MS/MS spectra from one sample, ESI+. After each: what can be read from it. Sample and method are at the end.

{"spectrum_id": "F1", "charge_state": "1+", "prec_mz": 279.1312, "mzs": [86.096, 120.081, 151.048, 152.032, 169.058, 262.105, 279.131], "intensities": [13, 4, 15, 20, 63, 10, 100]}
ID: C12H20N2NaO4+; most likely C12H20N2O4 as [M+Na]+. No structure assigned. Likely class: Carboxylic acids and derivatives. Confidence 0.94. tR 10.6 min.
Fragment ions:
  279.131: C12H20N2NaO4+ (precursor)
  262.105: C12H17NNaO4+
  169.058: C5H10N2NaO3+
  152.032: C5H7NNaO3+
  151.048: C5H8N2NaO2+
  120.081: C8H10N+
  86.096: C5H12N+
Structure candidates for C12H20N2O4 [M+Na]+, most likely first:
  N(2)-[(2E)-3-methylhex-2-enoyl]-glutamine, CCCC(C)=CC(=O)NC(CCC(N)=O)C(=O)O, p=0.07
  5-amino-2-(hept-2-enoylamino)-5-oxopentanoic acid, CCCCC=CC(=O)NC(CCC(N)=O)C(=O)O (in silico), p=0.03
  not listed, p=0.90

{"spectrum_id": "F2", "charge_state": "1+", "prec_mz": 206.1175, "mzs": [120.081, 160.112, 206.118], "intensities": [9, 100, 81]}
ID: Ion formula C12H16NO2+; adduct and structure open. Likely class: Carboxylic acids and derivatives. Confidence 1.00. tR 10.6 min.
Fragment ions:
  206.118: C12H16NO2+ (precursor)
  160.112: C11H14N+
  120.081: C8H10N+

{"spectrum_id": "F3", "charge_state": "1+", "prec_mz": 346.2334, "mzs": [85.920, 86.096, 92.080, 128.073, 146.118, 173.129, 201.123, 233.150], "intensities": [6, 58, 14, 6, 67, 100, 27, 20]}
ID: C16H32N3O5+; most likely C16H31N3O5 as [M+H]+. No structure assigned. Confidence 0.97. tR 10.6 min.
Fragment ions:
  233.150: C10H21N2O4+
  201.123: C9H17N2O3+
  173.129: C8H17N2O2+
  146.118: C7H16NO2+
  86.096: C5H12N+

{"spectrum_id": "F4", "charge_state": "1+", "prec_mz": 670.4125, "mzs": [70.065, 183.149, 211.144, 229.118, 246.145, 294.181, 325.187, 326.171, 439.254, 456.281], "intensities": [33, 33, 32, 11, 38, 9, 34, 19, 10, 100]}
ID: C31H56N7O9+; most likely C31H55N7O9 as [M+H]+. No structure assigned. Confidence 0.99. tR 10.6 min.
Fragment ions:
  456.281: C21H38N5O6+
  439.254: C21H35N4O6+
  326.171: C15H24N3O5+
  294.181: C15H24N3O3+
  246.145: C10H20N3O4+
  229.118: C10H17N2O4+
  211.144: C11H19N2O2+
  183.149: C10H19N2O+
  70.065: C4H8N+

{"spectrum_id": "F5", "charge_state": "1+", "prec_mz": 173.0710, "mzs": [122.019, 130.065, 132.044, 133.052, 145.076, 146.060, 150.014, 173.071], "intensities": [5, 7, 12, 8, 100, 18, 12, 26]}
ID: Ion formula C10H9N2O+; adduct and structure open. Confidence 0.98. tR 10.7 min.
Fragment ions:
  173.071: C10H9N2O+ (precursor)
  146.060: C9H8NO+
  145.076: C9H9N2+
  132.044: C8H6NO+
  130.065: C9H8N+

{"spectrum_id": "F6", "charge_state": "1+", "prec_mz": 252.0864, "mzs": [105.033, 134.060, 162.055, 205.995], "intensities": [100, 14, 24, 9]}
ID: C12H14NO5+; most likely C12H13NO5 as [M+H]+. No structure assigned. Confidence 1.00. tR 10.7 min.
Fragment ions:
  162.055: C9H8NO2+
  134.060: C8H8NO+
  105.033: C7H5O+
Structure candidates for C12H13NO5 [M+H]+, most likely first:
  CC(OC(=O)CNC(=O)c1ccccc1)C(=O)O (in silico), p=0.15
  not listed, p=0.85

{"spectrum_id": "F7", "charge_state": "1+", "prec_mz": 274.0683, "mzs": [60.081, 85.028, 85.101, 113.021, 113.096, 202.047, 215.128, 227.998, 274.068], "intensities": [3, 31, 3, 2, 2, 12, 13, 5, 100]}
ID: C12H13NNaO5+; most likely C12H13NO5 as [M+Na]+. No structure assigned. This ion alone may not settle the call. Confidence 0.93. tR 10.7 min.
Fragment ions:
  274.068: C12H13NNaO5+ (precursor)
  202.047: C9H9NNaO3+
  113.021: C3H6NaO3+
  85.028: C4H5O2+

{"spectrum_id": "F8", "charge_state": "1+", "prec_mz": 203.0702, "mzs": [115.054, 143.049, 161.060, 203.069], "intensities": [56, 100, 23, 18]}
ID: Ion formula C12H11O3+; adduct and structure open. Confidence 1.00. tR 10.7 min.
Fragment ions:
  203.069: C12H11O3+ (precursor)
  161.060: C10H9O2+
  143.049: C10H7O+
  115.054: C9H7+

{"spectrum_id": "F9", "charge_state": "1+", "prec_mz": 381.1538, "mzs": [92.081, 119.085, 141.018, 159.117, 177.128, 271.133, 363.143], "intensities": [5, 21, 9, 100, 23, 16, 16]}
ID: Ion formula C19H25O8+; adduct and structure open. Confidence 1.00. tR 10.7 min.
Fragment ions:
  363.143: C19H23O7+
  271.133: C17H19O3+
  177.128: C12H17O+
  159.117: C12H15+
  141.018: C6H5O4+
  119.085: C9H11+

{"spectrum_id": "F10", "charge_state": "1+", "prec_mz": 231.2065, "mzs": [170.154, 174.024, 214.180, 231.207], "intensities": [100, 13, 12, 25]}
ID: C12H27N2O2+; most likely C12H26N2O2 as [M+H]+. No structure assigned. Confidence 0.98. tR 10.8 min.
Fragment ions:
  231.207: C12H27N2O2+ (precursor)
  214.180: C12H24NO2+
  170.154: C10H20NO+
Structure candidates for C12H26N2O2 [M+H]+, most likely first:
  N-[2-(2-hydroxyethylamino)ethyl]octanamide, CCCCCCCC(=O)NCCNCCO, p=0.15
  not listed, p=0.85

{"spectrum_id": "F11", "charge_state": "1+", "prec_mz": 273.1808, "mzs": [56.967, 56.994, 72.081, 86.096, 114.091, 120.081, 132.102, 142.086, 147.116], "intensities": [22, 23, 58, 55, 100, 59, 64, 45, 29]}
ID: C13H25N2O4+; most likely C13H24N2O4 as [M+H]+. No structure assigned. Likely class: Carboxylic acids and derivatives. Confidence 0.96. tR 10.9 min.
Fragment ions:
  142.086: C7H12NO2+
  132.102: C6H14NO2+
  120.081: C8H10N+
  114.091: C6H12NO+
  86.096: C5H12N+
  72.081: C4H10N+

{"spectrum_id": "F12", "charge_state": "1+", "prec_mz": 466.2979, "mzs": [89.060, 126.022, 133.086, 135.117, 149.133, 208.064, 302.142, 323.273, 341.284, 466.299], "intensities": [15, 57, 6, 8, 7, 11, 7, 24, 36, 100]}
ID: Neutral formula C26H45NO5S ([M+H-H2O]+); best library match Taurolithocholic acid, SMILES CC(CCC(=O)NCCS(=O)(=O)O)C1CCC2C3CCC4CC(O)CCC4(C)C3CCC12C. (Lipids and lipid-like molecules / Steroids and steroid derivatives). tR 10.9 min.
Fragment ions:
  466.299: C26H44NO4S+ (precursor)
  341.284: C24H37O+
  323.273: C24H35+
  302.142: C14H24NO4S+
  208.064: C7H14NO4S+
  149.133: C11H17+
  135.117: C10H15+
  126.022: C2H8NO3S+

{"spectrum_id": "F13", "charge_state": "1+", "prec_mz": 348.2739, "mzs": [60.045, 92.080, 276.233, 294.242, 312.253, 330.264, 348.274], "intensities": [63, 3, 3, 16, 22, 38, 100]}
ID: C18H38NO5+; most likely C18H37NO5 as [M+H]+. No structure assigned. Confidence 0.99. tR 10.9 min.
Fragment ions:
  348.274: C18H38NO5+ (precursor)
  330.264: C18H36NO4+
  312.253: C18H34NO3+
  294.242: C18H32NO2+
  60.045: C2H6NO+

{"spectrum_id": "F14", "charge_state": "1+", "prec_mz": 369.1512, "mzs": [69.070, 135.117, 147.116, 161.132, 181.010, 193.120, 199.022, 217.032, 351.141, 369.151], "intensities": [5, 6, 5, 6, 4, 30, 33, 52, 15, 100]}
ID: C16H26NaO8+; most likely C16H26O8 as [M+Na]+. No structure assigned. Confidence 0.92. tR 10.9 min.
Fragment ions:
  369.151: C16H26NaO8+ (precursor)
  351.141: C16H24NaO7+
  217.032: C6H10NaO7+
  199.022: C6H8NaO6+
  193.120: C10H18NaO2+
  181.010: C6H6NaO5+
  161.132: C12H17+
  147.116: C11H15+
  135.117: C10H15+
  69.070: C5H9+

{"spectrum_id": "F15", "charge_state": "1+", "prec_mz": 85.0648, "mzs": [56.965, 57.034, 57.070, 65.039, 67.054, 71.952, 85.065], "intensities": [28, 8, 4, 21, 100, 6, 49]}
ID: Ion formula C5H9O+; adduct and structure open. Confidence 1.00. tR 10.9 min.
Fragment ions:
  85.065: C5H9O+ (precursor)
  67.054: C5H7+
  57.070: C4H9+
  57.034: C3H5O+

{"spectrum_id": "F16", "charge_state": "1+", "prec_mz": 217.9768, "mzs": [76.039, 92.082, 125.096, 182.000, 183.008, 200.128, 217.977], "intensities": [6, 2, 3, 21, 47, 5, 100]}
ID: Best ion formula, uncertain: C8H6Cl2NO2+. Confidence 0.88. tR 10.9 min.
Fragment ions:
  217.977: C8H6Cl2NO2+ (precursor)
  183.008: C8H6ClNO2+•
  182.000: C8H5ClNO2+

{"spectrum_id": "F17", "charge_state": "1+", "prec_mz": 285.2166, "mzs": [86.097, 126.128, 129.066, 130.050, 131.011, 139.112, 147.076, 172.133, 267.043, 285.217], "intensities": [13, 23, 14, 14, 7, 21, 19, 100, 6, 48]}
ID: C15H29N2O3+; most likely C15H28N2O3 as [M+H]+. No structure assigned. Likely class: Carboxylic acids and derivatives. Confidence 0.88. tR 11.0 min.
Fragment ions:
  285.217: C15H29N2O3+ (precursor)
  172.133: C9H18NO2+
  147.076: C5H11N2O3+
  139.112: C9H15O+
  130.050: C5H8NO3+
  129.066: C5H9N2O2+
  126.128: C8H16N+
  86.097: C5H12N+

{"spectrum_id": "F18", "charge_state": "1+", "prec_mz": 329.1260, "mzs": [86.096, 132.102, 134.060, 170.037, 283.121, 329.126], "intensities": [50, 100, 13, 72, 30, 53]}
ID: C15H22ClN2O4+; most likely C15H21ClN2O4 as [M+H]+. No structure assigned. Likely class: Carboxylic acids and derivatives. Confidence 0.95. tR 11.0 min.
Fragment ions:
  329.126: C15H22ClN2O4+ (precursor)
  283.121: C14H20ClN2O2+
  170.037: C8H9ClNO+
  134.060: C8H8NO+
  132.102: C6H14NO2+
  86.096: C5H12N+

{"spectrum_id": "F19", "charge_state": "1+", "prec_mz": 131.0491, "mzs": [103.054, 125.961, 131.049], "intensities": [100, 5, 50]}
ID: Ion formula C9H7O+; adduct and structure open. Confidence 1.00. tR 11.1 min.
Fragment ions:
  131.049: C9H7O+ (precursor)
  103.054: C8H7+
Structure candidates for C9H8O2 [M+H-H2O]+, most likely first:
  Cinnamic acid, O=C(O)C=Cc1ccccc1, p=0.30
  not listed, p=0.70

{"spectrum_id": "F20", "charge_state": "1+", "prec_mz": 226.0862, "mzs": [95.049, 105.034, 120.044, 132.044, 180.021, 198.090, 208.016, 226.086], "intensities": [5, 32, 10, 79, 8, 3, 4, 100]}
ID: C14H12NO2+; most likely C14H11NO2 as [M+H]+. No structure assigned. Confidence 0.78. tR 11.2 min.
Fragment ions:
  226.086: C14H12NO2+ (precursor)
  132.044: C8H6NO+
  120.044: C7H6NO+
  105.034: C7H5O+
  95.049: C6H7O+

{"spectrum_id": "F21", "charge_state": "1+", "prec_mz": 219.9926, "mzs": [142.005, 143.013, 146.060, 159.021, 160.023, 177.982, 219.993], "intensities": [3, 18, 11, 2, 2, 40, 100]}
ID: C8H8Cl2NO2+; most likely C8H7Cl2NO2 as [M+H]+. No structure assigned. Confidence 1.00. tR 11.2 min.
Fragment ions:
  219.993: C8H8Cl2NO2+ (precursor)
  177.982: C6H6Cl2NO+
  159.021: C7H8ClO2+
  143.013: C6H6ClNO+•
  142.005: C6H5ClNO+
Structure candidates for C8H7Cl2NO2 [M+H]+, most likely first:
  N-(3,5-dichloro-4-hydroxyphenyl)acetamide, CC(=O)Nc1cc(Cl)c(O)c(Cl)c1, p=0.46
  N-(2,5-dichloro-4-hydroxyphenyl)acetamide, CC(=O)Nc1cc(Cl)c(O)cc1Cl, p=0.03
  not listed, p=0.51

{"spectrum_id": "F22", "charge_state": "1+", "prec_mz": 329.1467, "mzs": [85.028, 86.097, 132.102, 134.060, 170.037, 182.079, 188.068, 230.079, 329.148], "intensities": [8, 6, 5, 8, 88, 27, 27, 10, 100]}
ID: Ion formula C16H22N2NaO4+; adduct and structure open. This ion alone may not settle the call. Confidence 0.91. tR 11.3 min.
Fragment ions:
  329.148: C16H22N2NaO4+ (precursor)
  230.079: C11H13NNaO3+
  188.068: C9H11NNaO2+
  182.079: C7H13NNaO3+
  170.037: C11H6O2+•
  134.060: C8H8NO+
  132.102: C6H14NO2+
  86.097: C5H12N+
  85.028: C4H5O2+

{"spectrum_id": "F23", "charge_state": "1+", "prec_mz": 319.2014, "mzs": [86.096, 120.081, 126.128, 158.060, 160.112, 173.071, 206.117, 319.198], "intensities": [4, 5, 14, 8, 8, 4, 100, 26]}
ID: C18H27N2O3+; most likely C18H26N2O3 as [M+H]+. No structure assigned. Likely class: Carboxylic acids and derivatives. Confidence 0.87. tR 11.3 min.
Fragment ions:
  319.198: C18H27N2O3+ (precursor)
  206.117: C12H16NO2+
  173.071: C10H9N2O+
  160.112: C11H14N+
  158.060: C10H8NO+
  126.128: C8H16N+
  120.081: C8H10N+
  86.096: C5H12N+
Structure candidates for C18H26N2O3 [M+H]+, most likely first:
  CC(C)CC1NC(C)(C)N(C(Cc2ccccc2)C(=O)O)C1=O (in silico), p=0.10
  not listed, p=0.90

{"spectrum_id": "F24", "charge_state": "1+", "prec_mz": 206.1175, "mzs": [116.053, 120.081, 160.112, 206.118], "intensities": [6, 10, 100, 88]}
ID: Ion formula C12H16NO2+; adduct and structure open. Likely class: Carboxylic acids and derivatives. Confidence 1.00. tR 11.3 min.
Fragment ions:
  206.118: C12H16NO2+ (precursor)
  160.112: C11H14N+
  120.081: C8H10N+

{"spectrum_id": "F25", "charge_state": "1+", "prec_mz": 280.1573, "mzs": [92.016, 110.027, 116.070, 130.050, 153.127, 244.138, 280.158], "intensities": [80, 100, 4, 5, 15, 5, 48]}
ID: Ion C12H26NO4S+; neutral C12H25NO4S, RDBE 1; structure open. tR 11.4 min.
Fragment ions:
  280.158: C12H26NO4S+ (precursor)
  153.127: C10H17O+
  130.050: C5H8NO3+
  116.070: C5H10NO2+
  110.027: C2H8NO2S+
  92.016: C2H6NOS+

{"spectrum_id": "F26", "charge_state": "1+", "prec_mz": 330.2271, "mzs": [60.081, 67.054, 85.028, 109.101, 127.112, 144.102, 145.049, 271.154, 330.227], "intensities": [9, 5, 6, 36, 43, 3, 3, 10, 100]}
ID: C17H32NO5+; most likely C17H31NO5 as [M+H]+. No structure assigned. Confidence 0.90. tR 11.5 min.
Fragment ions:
  330.227: C17H32NO5+ (precursor)
  271.154: C14H23O5+
  145.049: C6H9O4+
  144.102: C7H14NO2+
  127.112: C8H15O+
  109.101: C8H13+
  85.028: C4H5O2+
  67.054: C5H7+
  60.081: C3H10N+

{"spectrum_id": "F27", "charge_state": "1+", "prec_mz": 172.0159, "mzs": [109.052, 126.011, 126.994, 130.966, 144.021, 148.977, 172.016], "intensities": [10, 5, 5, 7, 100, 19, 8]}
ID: C7H7ClNO2+; most likely C7H6ClNO2 as [M+H]+. No structure assigned. Likely class: Benzene and substituted derivatives. Confidence 0.95. tR 11.5 min.
Fragment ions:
  172.016: C7H7ClNO2+ (precursor)
  144.021: C6H7ClNO+
  126.994: C6H4ClO+
  126.011: C6H5ClN+
Structure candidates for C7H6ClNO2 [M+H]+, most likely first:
  (2-amino-4-chlorophenyl) formate, Nc1cc(Cl)ccc1OC=O, p=0.07
  N-(5-chloro-2-hydroxyphenyl)formamide, O=CNc1cc(Cl)ccc1O (in silico), p=0.03
  not listed, p=0.90

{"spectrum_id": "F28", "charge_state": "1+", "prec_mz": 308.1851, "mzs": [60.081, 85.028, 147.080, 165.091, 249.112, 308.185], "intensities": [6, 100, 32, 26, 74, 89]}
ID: Ion formula C17H26NO4+; adduct and structure open. Confidence 1.00. tR 11.5 min.
Fragment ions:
  308.185: C17H26NO4+ (precursor)
  249.112: C14H17O4+
  165.091: C10H13O2+
  147.080: C10H11O+
  85.028: C4H5O2+
  60.081: C3H10N+

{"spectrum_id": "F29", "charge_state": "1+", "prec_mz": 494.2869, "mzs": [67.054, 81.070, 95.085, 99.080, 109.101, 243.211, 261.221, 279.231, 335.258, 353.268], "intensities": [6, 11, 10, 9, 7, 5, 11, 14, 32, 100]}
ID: Ion formula C23H45NO8P+; adduct and structure open. Likely class: Glycerophospholipids. Confidence 0.99. tR 11.6 min.
Fragment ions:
  353.268: C21H37O4+
  335.258: C21H35O3+
  279.231: C18H31O2+
  261.221: C18H29O+
  243.211: C18H27+
  109.101: C8H13+
  99.080: C6H11O+
  95.085: C7H11+
  81.070: C6H9+
  67.054: C5H7+

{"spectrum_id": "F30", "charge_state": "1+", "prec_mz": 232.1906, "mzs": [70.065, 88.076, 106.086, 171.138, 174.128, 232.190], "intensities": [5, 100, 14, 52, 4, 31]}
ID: C12H26NO3+; most likely C12H25NO3 as [M+H]+. No structure assigned. Likely class: Fatty Acyls. Confidence 1.00. tR 11.7 min.
Fragment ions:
  232.190: C12H26NO3+ (precursor)
  171.138: C10H19O2+
  106.086: C4H12NO2+
  88.076: C4H10NO+
  70.065: C4H8N+
Structure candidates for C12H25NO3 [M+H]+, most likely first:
  N,N-bis(2-hydroxyethyl)octanamide, CCCCCCCC(=O)N(CCO)CCO, p=0.41
  2-(2-hydroxyethylamino)ethyl octanoate, CCCCCCCC(=O)OCCNCCO, p=0.20
  not listed, p=0.39

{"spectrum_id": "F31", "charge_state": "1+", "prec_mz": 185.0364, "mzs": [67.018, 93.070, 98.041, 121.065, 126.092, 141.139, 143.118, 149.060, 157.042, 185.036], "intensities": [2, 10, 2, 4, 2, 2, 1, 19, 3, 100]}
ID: C9H10ClO2+; most likely C9H9ClO2 as [M+H]+. No structure assigned. Confidence 0.92. tR 11.7 min.
Fragment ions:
  185.036: C9H10ClO2+ (precursor)
  157.042: C8H10ClO+
  149.060: C9H9O2+
  121.065: C8H9O+
  93.070: C7H9+
  67.018: C4H3O+
Structure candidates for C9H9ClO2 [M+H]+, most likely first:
  6-(chloromethyl)-2,3-dihydro-1,4-benzodioxine, ClCc1ccc2c(c1)OCCO2, p=0.34
  4-(1-chloroprop-2-enyl)benzene-1,2-diol, C=CC(Cl)c1ccc(O)c(O)c1, p=0.09
  3-chloro-2-ethyl-5-methylcyclohexa-2,5-diene-1,4-dione, CCC1=C(Cl)C(=O)C(C)=CC1=O, p=0.06
  not listed, p=0.51

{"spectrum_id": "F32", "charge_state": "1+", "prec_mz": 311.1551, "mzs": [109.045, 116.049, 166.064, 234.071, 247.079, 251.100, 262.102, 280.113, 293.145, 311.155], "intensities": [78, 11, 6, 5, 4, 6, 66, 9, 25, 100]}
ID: Best structure, with high confidence: N-desmethyl-citalopram, CNCCCC1(c2ccc(F)cc2)OCc2cc(C#N)ccc21 (C19H19FN2O, [M+H]+). Likely class: Benzene and substituted derivatives. Confidence 0.95. tR 11.8 min.
Fragment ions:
  311.155: C19H20FN2O+ (precursor)
  293.145: C19H18FN2+
  280.113: C18H15FNO+
  262.102: C18H13FN+
  234.071: C16H9FN+
  166.064: C12H8N+
  116.049: C8H6N+
  109.045: C7H6F+ fluorobenzyl
Structure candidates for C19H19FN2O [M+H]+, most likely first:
  N-desmethyl-citalopram, CNCCCC1(c2ccc(F)cc2)OCc2cc(C#N)ccc21, p=0.95
  not listed, p=0.05

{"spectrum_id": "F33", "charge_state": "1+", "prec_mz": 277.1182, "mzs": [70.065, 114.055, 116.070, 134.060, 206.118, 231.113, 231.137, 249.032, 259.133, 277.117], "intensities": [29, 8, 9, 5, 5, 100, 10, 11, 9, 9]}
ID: C14H17N2O4+; most likely C14H16N2O4 as [M+H]+. No structure assigned. Confidence 0.78. tR 11.8 min.
Fragment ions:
  277.117: C14H17N2O4+ (precursor)
  231.113: C13H15N2O2+
  206.118: C12H16NO2+
  134.060: C8H8NO+
  116.070: C5H10NO2+
  114.055: C5H8NO2+
  70.065: C4H8N+

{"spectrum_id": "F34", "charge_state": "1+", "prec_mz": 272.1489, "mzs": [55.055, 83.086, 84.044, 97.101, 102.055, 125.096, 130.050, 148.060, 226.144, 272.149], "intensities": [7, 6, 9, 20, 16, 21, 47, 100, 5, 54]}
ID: Level 3: related to the [M+H-H2O]+ ion of 3-hydroxylauroyl glutamic acid, CCCCCCCCCC(O)CC(=O)NC(CCC(=O)O)C(=O)O, with -C4H8 (-56.0626 Da). That gives C13H22NO5+. The link is tentative. tR 11.8 min.
Fragment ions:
  272.149: C13H22NO5+ (precursor)
  226.144: C12H20NO3+
  148.060: C5H10NO4+
  130.050: C5H8NO3+
  125.096: C8H13O+
  102.055: C4H8NO2+
  97.101: C7H13+
  84.044: C4H6NO+
  83.086: C6H11+
  55.055: C4H7+

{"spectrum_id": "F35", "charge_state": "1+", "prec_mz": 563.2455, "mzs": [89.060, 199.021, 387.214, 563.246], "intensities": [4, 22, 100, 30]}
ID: C27H40NaO11+; most likely C27H40O11 as [M+Na]+. No structure assigned. Confidence 0.97. tR 11.8 min.
Fragment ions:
  563.246: C27H40NaO11+ (precursor)
  387.214: C21H32NaO5+
  199.021: C6H8NaO6+
  89.060: C4H9O2+
Structure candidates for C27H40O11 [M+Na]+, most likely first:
  Tetrahydroaldosterone-3-glucuronide, CC12CCC(OC3OC(C(=O)O)C(O)C(O)C3O)CC1CCC1C2C2CC3(C(O)O2)C(C(=O)CO)CCC13, p=0.16
  CC12CCC(O)CC1CCC1C2C(=O)CC2(C)C1CCC2(O)C(=O)COC1OC(C(=O)O)C(O)C(O)C1O, p=0.12
  not listed, p=0.72

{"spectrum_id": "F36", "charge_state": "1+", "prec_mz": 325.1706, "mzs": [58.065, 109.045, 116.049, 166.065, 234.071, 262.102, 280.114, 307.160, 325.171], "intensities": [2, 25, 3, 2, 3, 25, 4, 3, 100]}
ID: Level 2: Citalopram | C20H21FN2O | [M+H]+ | CN(C)CCCC1(c2ccc(F)cc2)OCc2cc(C#N)ccc21. Class: Benzenoids / Benzene and substituted derivatives. tR 11.9 min.
Fragment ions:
  325.171: C20H22FN2O+ (precursor)
  307.160: C20H20FN2+
  280.114: C18H15FNO+
  262.102: C18H13FN+
  166.065: C12H8N+
  116.049: C8H6N+
  109.045: C7H6F+ fluorobenzyl
  58.065: C3H8N+ dimethyliminium

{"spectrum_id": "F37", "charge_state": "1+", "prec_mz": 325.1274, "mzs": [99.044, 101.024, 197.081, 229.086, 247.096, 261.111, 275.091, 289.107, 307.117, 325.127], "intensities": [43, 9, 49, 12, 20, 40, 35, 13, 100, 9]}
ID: C16H21O7+; most likely C16H20O7 as [M+H]+. No structure assigned. Confidence 0.73. tR 12.2 min.
Fragment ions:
  325.127: C16H21O7+ (precursor)
  307.117: C16H19O6+
  289.107: C16H17O5+
  275.091: C15H15O5+
  261.111: C15H17O4+
  247.096: C14H15O4+
  229.086: C14H13O3+
  197.081: C10H13O4+
  101.024: C4H5O3+
  99.044: C5H7O2+

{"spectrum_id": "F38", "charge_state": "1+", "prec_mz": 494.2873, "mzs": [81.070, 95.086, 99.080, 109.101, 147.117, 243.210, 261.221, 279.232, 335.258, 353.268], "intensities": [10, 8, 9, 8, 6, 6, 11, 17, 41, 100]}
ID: Ion formula C23H45NO8P+; adduct and structure open. Likely class: Glycerophospholipids. Confidence 0.99. tR 12.3 min.
Fragment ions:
  353.268: C21H37O4+
  335.258: C21H35O3+
  279.232: C18H31O2+
  261.221: C18H29O+
  243.210: C18H27+
  147.117: C11H15+
  109.101: C8H13+
  99.080: C6H11O+
  95.086: C7H11+
  81.070: C6H9+

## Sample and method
Sample origin: Homo sapiens
Preparation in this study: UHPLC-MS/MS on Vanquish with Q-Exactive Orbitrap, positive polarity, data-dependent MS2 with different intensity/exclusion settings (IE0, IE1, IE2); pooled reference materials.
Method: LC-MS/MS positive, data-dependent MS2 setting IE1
Material: vaginal fluid
Project: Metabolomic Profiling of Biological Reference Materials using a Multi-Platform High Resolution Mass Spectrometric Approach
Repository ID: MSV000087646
